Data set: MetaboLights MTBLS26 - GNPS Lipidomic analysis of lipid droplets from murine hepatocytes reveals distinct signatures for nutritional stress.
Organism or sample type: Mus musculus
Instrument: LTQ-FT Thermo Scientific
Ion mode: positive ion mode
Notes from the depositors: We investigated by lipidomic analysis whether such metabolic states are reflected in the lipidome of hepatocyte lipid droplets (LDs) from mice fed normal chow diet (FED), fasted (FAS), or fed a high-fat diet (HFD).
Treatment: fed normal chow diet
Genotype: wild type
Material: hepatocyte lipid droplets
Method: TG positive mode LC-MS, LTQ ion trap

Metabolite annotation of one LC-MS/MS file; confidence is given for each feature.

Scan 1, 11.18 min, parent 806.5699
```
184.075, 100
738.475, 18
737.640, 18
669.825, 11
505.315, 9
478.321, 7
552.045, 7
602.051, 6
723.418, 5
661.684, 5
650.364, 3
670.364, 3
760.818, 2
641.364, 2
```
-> C46H81NO8P+; most likely C46H80NO8P as [M+H]+. No structure assigned. (p = 0.94)

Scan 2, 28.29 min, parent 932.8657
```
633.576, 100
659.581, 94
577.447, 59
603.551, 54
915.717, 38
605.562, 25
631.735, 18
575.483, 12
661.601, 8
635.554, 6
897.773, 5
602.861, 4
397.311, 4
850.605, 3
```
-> The ion is C59H114NO6+. (p = 0.99)
